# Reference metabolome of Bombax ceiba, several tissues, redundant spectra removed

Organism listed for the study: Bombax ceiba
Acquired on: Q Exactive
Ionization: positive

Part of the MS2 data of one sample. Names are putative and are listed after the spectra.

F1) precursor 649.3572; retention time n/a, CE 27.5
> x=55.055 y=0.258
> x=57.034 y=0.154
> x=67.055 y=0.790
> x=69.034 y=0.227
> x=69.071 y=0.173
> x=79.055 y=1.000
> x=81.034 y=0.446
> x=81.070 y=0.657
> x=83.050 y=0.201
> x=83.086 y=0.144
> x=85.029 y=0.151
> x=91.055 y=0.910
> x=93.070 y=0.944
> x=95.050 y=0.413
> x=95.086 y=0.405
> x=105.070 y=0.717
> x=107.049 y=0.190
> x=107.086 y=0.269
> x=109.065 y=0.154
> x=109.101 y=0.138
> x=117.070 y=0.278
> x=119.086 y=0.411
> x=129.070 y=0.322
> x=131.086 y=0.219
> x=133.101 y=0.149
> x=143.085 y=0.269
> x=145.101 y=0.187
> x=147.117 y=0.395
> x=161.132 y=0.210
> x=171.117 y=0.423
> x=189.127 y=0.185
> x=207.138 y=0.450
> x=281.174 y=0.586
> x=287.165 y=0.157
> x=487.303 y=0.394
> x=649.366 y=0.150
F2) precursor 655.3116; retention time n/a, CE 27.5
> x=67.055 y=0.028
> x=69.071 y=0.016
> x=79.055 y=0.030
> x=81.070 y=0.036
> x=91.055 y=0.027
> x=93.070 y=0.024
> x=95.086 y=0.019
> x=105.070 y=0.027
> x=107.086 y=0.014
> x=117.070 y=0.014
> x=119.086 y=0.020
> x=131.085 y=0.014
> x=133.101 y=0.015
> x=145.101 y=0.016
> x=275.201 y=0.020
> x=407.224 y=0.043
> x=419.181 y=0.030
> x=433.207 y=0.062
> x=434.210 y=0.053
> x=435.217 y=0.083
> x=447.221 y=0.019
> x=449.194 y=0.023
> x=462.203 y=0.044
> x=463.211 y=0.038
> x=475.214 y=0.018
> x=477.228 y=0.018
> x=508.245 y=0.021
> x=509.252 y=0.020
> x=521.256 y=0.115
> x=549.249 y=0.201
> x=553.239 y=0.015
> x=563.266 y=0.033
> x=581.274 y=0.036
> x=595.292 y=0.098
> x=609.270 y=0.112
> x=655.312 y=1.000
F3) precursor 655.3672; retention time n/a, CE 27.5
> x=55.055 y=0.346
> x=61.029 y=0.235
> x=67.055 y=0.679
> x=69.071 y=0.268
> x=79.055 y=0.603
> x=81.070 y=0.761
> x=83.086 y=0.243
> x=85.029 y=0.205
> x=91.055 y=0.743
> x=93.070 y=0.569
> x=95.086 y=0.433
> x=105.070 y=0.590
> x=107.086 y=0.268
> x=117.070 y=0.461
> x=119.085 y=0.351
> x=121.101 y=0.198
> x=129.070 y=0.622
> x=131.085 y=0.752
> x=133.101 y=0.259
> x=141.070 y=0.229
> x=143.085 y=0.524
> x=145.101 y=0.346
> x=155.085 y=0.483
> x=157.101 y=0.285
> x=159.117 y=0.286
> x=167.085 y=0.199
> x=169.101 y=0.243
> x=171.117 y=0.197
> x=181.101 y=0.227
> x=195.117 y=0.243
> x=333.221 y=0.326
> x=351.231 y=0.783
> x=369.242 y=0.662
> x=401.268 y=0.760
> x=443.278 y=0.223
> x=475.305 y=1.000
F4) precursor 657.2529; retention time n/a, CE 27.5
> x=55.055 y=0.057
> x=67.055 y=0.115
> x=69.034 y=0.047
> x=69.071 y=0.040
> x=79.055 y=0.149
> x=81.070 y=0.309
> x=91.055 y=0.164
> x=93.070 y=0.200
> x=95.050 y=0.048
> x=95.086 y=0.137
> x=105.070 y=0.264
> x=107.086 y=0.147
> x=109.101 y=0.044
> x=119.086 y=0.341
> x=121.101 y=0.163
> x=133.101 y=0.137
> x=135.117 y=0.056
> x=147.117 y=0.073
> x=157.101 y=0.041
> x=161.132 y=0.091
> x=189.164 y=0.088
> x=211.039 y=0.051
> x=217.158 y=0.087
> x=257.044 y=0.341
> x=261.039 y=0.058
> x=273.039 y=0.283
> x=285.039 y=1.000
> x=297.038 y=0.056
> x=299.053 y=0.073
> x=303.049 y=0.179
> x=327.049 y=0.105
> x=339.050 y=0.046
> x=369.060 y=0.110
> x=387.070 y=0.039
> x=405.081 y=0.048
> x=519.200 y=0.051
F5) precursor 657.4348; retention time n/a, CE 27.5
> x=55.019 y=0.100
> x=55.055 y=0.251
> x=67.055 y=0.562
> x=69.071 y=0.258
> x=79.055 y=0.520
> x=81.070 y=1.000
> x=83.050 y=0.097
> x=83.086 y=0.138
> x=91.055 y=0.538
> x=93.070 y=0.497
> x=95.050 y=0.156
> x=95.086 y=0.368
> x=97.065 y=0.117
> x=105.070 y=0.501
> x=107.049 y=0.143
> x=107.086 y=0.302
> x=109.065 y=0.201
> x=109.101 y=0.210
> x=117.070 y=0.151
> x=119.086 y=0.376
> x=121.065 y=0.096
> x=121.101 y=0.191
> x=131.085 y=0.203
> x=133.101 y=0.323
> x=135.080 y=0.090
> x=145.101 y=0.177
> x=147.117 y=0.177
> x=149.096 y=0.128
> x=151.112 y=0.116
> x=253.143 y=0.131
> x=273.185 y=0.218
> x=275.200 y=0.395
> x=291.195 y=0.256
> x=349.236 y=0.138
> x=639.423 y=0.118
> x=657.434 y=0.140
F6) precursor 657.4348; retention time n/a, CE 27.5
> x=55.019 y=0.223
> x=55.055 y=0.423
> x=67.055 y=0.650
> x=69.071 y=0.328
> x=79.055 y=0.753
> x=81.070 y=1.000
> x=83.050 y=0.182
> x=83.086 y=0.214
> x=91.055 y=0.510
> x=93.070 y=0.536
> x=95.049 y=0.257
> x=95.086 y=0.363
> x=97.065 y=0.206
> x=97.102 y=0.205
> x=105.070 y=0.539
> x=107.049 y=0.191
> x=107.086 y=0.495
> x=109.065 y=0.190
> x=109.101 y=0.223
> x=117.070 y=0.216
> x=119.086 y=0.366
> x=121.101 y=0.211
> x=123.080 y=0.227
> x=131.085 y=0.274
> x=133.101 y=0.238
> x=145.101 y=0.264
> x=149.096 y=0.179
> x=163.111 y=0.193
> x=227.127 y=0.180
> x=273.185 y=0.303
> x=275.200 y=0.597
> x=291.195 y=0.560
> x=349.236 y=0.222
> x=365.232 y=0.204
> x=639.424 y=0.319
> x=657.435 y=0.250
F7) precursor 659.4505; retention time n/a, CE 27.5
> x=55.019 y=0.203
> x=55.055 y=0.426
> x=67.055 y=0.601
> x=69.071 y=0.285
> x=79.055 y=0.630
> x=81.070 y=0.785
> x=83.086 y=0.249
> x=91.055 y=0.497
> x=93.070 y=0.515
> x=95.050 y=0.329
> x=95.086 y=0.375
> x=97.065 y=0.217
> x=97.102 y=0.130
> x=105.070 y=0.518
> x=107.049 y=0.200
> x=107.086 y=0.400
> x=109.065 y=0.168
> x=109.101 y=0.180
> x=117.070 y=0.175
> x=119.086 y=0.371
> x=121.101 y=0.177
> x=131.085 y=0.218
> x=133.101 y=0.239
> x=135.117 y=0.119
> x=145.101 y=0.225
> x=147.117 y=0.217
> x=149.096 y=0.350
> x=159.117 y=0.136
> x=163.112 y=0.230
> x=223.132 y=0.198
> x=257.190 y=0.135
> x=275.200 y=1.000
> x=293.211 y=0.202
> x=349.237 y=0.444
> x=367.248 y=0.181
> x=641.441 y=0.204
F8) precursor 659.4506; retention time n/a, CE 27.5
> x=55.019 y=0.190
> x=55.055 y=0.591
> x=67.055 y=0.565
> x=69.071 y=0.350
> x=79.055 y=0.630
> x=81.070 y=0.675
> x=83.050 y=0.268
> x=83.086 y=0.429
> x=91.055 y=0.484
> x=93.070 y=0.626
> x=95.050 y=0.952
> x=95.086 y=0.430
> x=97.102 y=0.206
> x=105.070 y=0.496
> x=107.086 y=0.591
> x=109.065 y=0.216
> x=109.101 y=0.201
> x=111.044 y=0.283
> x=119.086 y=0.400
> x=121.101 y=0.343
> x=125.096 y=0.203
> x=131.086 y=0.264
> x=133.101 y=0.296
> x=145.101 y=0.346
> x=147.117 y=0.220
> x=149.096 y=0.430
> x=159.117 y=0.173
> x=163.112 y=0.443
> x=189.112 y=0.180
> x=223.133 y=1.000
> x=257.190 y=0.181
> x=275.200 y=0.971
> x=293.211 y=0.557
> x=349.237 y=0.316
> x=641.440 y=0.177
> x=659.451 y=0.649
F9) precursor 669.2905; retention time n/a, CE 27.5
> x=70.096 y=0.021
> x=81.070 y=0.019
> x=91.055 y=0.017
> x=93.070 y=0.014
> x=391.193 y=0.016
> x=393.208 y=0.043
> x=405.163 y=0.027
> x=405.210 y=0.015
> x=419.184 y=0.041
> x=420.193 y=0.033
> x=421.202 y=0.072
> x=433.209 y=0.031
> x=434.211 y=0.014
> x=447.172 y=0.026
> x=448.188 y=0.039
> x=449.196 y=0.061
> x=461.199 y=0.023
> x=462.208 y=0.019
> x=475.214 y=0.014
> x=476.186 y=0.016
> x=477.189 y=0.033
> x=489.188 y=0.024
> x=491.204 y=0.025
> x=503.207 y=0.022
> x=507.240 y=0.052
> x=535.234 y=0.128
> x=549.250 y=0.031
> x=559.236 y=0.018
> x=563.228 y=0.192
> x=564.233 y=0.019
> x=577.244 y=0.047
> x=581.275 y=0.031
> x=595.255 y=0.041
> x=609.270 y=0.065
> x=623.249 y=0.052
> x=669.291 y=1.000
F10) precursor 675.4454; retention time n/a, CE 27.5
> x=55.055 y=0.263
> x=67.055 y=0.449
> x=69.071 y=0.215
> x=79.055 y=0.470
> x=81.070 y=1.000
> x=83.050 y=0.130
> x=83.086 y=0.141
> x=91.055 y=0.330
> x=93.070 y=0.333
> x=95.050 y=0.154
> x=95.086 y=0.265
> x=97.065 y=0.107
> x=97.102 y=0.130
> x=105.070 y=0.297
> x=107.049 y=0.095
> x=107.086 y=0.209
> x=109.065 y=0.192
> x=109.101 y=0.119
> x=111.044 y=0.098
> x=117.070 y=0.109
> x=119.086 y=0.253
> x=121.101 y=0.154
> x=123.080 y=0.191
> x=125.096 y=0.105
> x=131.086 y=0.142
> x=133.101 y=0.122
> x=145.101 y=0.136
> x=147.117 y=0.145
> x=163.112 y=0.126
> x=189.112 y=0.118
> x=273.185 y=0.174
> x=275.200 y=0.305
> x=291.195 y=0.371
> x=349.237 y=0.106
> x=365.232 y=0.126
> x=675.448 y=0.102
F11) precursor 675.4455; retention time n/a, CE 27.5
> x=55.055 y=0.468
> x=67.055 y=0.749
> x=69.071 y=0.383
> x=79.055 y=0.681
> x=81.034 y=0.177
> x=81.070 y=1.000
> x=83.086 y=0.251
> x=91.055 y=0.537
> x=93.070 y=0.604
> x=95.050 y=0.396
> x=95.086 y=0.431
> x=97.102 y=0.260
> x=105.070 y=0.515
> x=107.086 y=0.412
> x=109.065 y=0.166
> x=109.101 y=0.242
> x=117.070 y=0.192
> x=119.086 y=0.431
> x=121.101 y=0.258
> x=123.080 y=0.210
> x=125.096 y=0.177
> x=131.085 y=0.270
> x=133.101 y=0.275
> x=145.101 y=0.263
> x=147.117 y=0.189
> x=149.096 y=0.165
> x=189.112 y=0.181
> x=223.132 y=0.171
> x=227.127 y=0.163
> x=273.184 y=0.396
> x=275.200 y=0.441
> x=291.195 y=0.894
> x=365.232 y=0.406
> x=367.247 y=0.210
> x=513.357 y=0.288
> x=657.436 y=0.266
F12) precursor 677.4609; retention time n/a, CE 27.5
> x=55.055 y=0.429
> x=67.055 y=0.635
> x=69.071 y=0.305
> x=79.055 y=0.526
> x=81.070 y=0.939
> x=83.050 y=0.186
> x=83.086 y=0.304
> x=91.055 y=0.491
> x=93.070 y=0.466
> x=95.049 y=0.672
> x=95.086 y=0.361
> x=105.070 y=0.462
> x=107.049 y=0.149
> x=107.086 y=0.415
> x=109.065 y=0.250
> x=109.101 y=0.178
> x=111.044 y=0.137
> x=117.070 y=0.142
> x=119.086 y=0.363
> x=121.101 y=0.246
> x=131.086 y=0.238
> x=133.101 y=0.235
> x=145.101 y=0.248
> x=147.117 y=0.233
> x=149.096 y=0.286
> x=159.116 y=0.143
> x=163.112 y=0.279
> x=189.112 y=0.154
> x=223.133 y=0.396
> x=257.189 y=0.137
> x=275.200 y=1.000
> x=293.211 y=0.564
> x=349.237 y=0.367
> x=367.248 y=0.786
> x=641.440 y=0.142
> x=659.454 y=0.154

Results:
F1 (649.3572): Ion formula C35H53O11+; adduct and structure open.
Peaks: 55.055 C4H7+; 57.034 C3H5O+; 67.055 C5H7+; 69.034 C4H5O+; 69.071 C5H9+; 79.055 C6H7+; 81.034 C5H5O+; 81.070 C6H9+; 83.050 C5H7O+; 83.086 C6H11+; 85.029 C4H5O2+; 91.055 C7H7+; 93.070 C7H9+; 95.050 C6H7O+; 95.086 C7H11+; 105.070 C8H9+; 107.049 C7H7O+; 107.086 C8H11+; 109.065 C7H9O+; 109.101 C8H13+; 117.070 C9H9+; 119.086 C9H11+; 129.070 C10H9+; 131.086 C10H11+; 133.101 C10H13+; 143.085 C11H11+; 145.101 C11H13+; 147.117 C11H15+; 161.132 C12H17+; 171.117 C13H15+; 189.127 C13H17O+; 207.138 C13H19O2+; 281.174 C16H25O4+; 287.165 C18H23O3+; 649.366 C35H53O11+ precursor
F2 (655.3116): Likely formula C37H42N4O7 ([M+H]+, ion C37H43N4O7+). Likely class: Tetrapyrroles and derivatives.
Peaks: 67.055 C5H7+; 69.071 C5H9+; 79.055 C6H7+; 81.070 C6H9+; 91.055 C7H7+; 93.070 C7H9+; 95.086 C7H11+; 105.070 C8H9+; 107.086 C8H11+; 117.070 C9H9+; 119.086 C9H11+; 131.085 C10H11+; 133.101 C10H13+; 145.101 C11H13+; 275.201 C18H27O2+; 407.224 C27H27N4+; 419.181 C21H27N2O7+; 462.203 C26H28N3O5+; 463.211 C28H31O6+; 475.214 C30H27N4O2+; 508.245 C28H34N3O6+; 521.256 C32H33N4O3+; 549.249 C33H33N4O4+; 563.266 C34H35N4O4+ (C3H8O3 lost); 595.292 C35H39N4O5+ (C2H4O2 lost); 609.270 C35H37N4O6+ (C2H6O lost); 655.312 C37H43N4O7+ precursor
F3 (655.3672): Ion formula C34H55O12+; adduct and structure open.
Peaks: 55.055 C4H7+; 61.029 C2H5O2+; 67.055 C5H7+; 69.071 C5H9+; 79.055 C6H7+; 81.070 C6H9+; 83.086 C6H11+; 85.029 C4H5O2+; 91.055 C7H7+; 93.070 C7H9+; 95.086 C7H11+; 105.070 C8H9+; 107.086 C8H11+; 117.070 C9H9+; 119.085 C9H11+; 121.101 C9H13+; 129.070 C10H9+; 131.085 C10H11+; 133.101 C10H13+; 141.070 C11H9+; 143.085 C11H11+; 145.101 C11H13+; 155.085 C12H11+; 157.101 C12H13+; 159.117 C12H15+; 167.085 C13H11+; 169.101 C13H13+; 171.117 C13H15+; 181.101 C14H13+; 195.117 C15H15+; 333.221 C24H29O+; 369.242 C24H33O3+; 401.268 C25H37O4+; 475.305 C28H43O6+
F4 (657.2529): Ion formula probably C34H41O13+.
Peaks: 55.055 C4H7+; 67.055 C5H7+; 69.034 C4H5O+; 69.071 C5H9+; 79.055 C6H7+; 81.070 C6H9+; 91.055 C7H7+; 93.070 C7H9+; 95.050 C6H7O+; 95.086 C7H11+; 105.070 C8H9+; 107.086 C8H11+; 109.101 C8H13+; 119.086 C9H11+; 121.101 C9H13+; 133.101 C10H13+; 135.117 C10H15+; 147.117 C11H15+; 157.101 C12H13+; 161.132 C12H17+; 189.164 C14H21+; 211.039 C13H7O3+; 217.158 C15H21O+; 257.044 C14H9O5+; 261.039 C13H9O6+; 273.039 C14H9O6+; 285.039 C15H9O6+; 303.049 C15H11O7+; 339.050 C18H11O7+; 369.060 C19H13O8+
F5 (657.4348): Ion formula C39H61O8+; adduct and structure open.
Peaks: 55.019 C3H3O+; 55.055 C4H7+; 67.055 C5H7+; 69.071 C5H9+; 79.055 C6H7+; 81.070 C6H9+; 83.050 C5H7O+; 83.086 C6H11+; 91.055 C7H7+; 93.070 C7H9+; 95.050 C6H7O+; 95.086 C7H11+; 97.065 C6H9O+; 105.070 C8H9+; 107.049 C7H7O+; 107.086 C8H11+; 109.065 C7H9O+; 109.101 C8H13+; 117.070 C9H9+; 119.086 C9H11+; 121.065 C8H9O+; 121.101 C9H13+; 131.085 C10H11+; 133.101 C10H13+; 135.080 C9H11O+; 145.101 C11H13+; 147.117 C11H15+; 149.096 C10H13O+; 151.112 C10H15O+; 253.143 C14H21O4+; 273.185 C18H25O2+; 275.200 C18H27O2+; 291.195 C18H27O3+; 657.434 C39H61O8+ precursor
F6 (657.4348): Ion formula C39H61O8+; adduct and structure open.
Peaks: 55.019 C3H3O+; 55.055 C4H7+; 67.055 C5H7+; 69.071 C5H9+; 79.055 C6H7+; 81.070 C6H9+; 83.050 C5H7O+; 83.086 C6H11+; 91.055 C7H7+; 93.070 C7H9+; 95.049 C6H7O+; 95.086 C7H11+; 97.065 C6H9O+; 97.102 C7H13+; 105.070 C8H9+; 107.049 C7H7O+; 107.086 C8H11+; 109.065 C7H9O+; 109.101 C8H13+; 117.070 C9H9+; 119.086 C9H11+; 121.101 C9H13+; 123.080 C8H11O+; 131.085 C10H11+; 133.101 C10H13+; 145.101 C11H13+; 149.096 C10H13O+; 163.111 C11H15O+; 273.185 C18H25O2+; 275.200 C18H27O2+; 291.195 C18H27O3+; 365.232 C21H33O5+; 657.435 C39H61O8+ precursor
F7 (659.4505): Ion formula probably C39H63O8+.
Peaks: 55.019 C3H3O+; 55.055 C4H7+; 67.055 C5H7+; 69.071 C5H9+; 79.055 C6H7+; 81.070 C6H9+; 83.086 C6H11+; 91.055 C7H7+; 93.070 C7H9+; 95.050 C6H7O+; 95.086 C7H11+; 97.065 C6H9O+; 97.102 C7H13+; 105.070 C8H9+; 107.049 C7H7O+; 107.086 C8H11+; 109.065 C7H9O+; 109.101 C8H13+; 117.070 C9H9+; 119.086 C9H11+; 121.101 C9H13+; 131.085 C10H11+; 133.101 C10H13+; 135.117 C10H15+; 145.101 C11H13+; 147.117 C11H15+; 149.096 C10H13O+; 159.117 C12H15+; 163.112 C11H15O+; 223.132 C13H19O3+; 257.190 C18H25O+; 275.200 C18H27O2+; 293.211 C18H29O3+; 367.248 C21H35O5+; 641.441 C39H61O7+ (H2O lost)
F8 (659.4506): Ion formula probably C39H63O8+.
Peaks: 55.019 C3H3O+; 55.055 C4H7+; 67.055 C5H7+; 69.071 C5H9+; 79.055 C6H7+; 81.070 C6H9+; 83.050 C5H7O+; 83.086 C6H11+; 91.055 C7H7+; 93.070 C7H9+; 95.050 C6H7O+; 95.086 C7H11+; 97.102 C7H13+; 105.070 C8H9+; 107.086 C8H11+; 109.065 C7H9O+; 109.101 C8H13+; 111.044 C6H7O2+; 119.086 C9H11+; 121.101 C9H13+; 125.096 C8H13O+; 131.086 C10H11+; 133.101 C10H13+; 145.101 C11H13+; 147.117 C11H15+; 149.096 C10H13O+; 159.117 C12H15+; 163.112 C11H15O+; 189.112 C9H17O4+; 223.133 C13H19O3+; 257.190 C18H25O+; 275.200 C18H27O2+; 293.211 C18H29O3+; 349.237 C21H33O4+; 641.440 C39H61O7+ (H2O lost); 659.451 C39H63O8+ precursor
F9 (669.2905): Likely formula C37H40N4O8 ([M+H]+, ion C37H41N4O8+). Likely class: Tetrapyrroles and derivatives.
Peaks: 81.070 C6H9+; 91.055 C7H7+; 93.070 C7H9+; 391.193 C26H23N4+; 419.184 C24H25N3O4+•; 420.193 C24H26N3O4+; 433.209 C21H29N4O6+; 447.172 C29H23N2O3+; 448.188 C25H26N3O5+; 461.199 C29H25N4O2+; 462.208 C31H28NO3+; 476.186 C31H26NO4+; 477.189 C26H27N3O6+•; 491.204 C27H29N3O6+•; 507.240 C31H31N4O3+; 563.228 C33H31N4O5+; 577.244 C34H33N4O5+ (C3H8O3 lost); 581.275 C34H37N4O5+ (C3H4O3 lost); 595.255 C34H35N4O6+ (C3H6O2 lost); 609.270 C35H37N4O6+ (C2H4O2 lost); 623.249 C35H35N4O7+ (C2H6O lost); 669.291 C37H41N4O8+ precursor
F10 (675.4454): Ion formula C39H63O9+; adduct and structure open.
Peaks: 55.055 C4H7+; 67.055 C5H7+; 69.071 C5H9+; 79.055 C6H7+; 81.070 C6H9+; 83.050 C5H7O+; 83.086 C6H11+; 91.055 C7H7+; 93.070 C7H9+; 95.050 C6H7O+; 95.086 C7H11+; 97.065 C6H9O+; 97.102 C7H13+; 105.070 C8H9+; 107.049 C7H7O+; 107.086 C8H11+; 109.065 C7H9O+; 109.101 C8H13+; 111.044 C6H7O2+; 117.070 C9H9+; 119.086 C9H11+; 121.101 C9H13+; 123.080 C8H11O+; 125.096 C8H13O+; 131.086 C10H11+; 133.101 C10H13+; 145.101 C11H13+; 147.117 C11H15+; 163.112 C11H15O+; 189.112 C9H17O4+; 273.185 C18H25O2+; 275.200 C18H27O2+; 349.237 C21H33O4+; 675.448 C39H63O9+ precursor
F11 (675.4455): Ion formula C39H63O9+; adduct and structure open.
Peaks: 55.055 C4H7+; 67.055 C5H7+; 69.071 C5H9+; 79.055 C6H7+; 81.034 C5H5O+; 81.070 C6H9+; 83.086 C6H11+; 91.055 C7H7+; 93.070 C7H9+; 95.050 C6H7O+; 95.086 C7H11+; 97.102 C7H13+; 105.070 C8H9+; 107.086 C8H11+; 109.065 C7H9O+; 109.101 C8H13+; 117.070 C9H9+; 119.086 C9H11+; 121.101 C9H13+; 123.080 C8H11O+; 125.096 C8H13O+; 131.085 C10H11+; 133.101 C10H13+; 145.101 C11H13+; 147.117 C11H15+; 149.096 C10H13O+; 189.112 C9H17O4+; 223.132 C13H19O3+; 227.127 C12H19O4+; 273.184 C18H25O2+; 275.200 C18H27O2+; 365.232 C21H33O5+; 513.357 C32H49O5+; 657.436 C39H61O8+ (H2O lost)
F12 (677.4609): Ion formula probably C39H65O9+.
Peaks: 55.055 C4H7+; 67.055 C5H7+; 69.071 C5H9+; 79.055 C6H7+; 81.070 C6H9+; 83.050 C5H7O+; 83.086 C6H11+; 91.055 C7H7+; 93.070 C7H9+; 95.049 C6H7O+; 95.086 C7H11+; 105.070 C8H9+; 107.049 C7H7O+; 107.086 C8H11+; 109.065 C7H9O+; 109.101 C8H13+; 111.044 C6H7O2+; 117.070 C9H9+; 119.086 C9H11+; 121.101 C9H13+; 131.086 C10H11+; 133.101 C10H13+; 145.101 C11H13+; 147.117 C11H15+; 149.096 C10H13O+; 159.116 C12H15+; 163.112 C11H15O+; 189.112 C9H17O4+; 223.133 C13H19O3+; 275.200 C18H27O2+; 293.211 C18H29O3+; 349.237 C21H33O4+; 367.248 C21H35O5+; 659.454 C39H63O8+ (H2O lost)
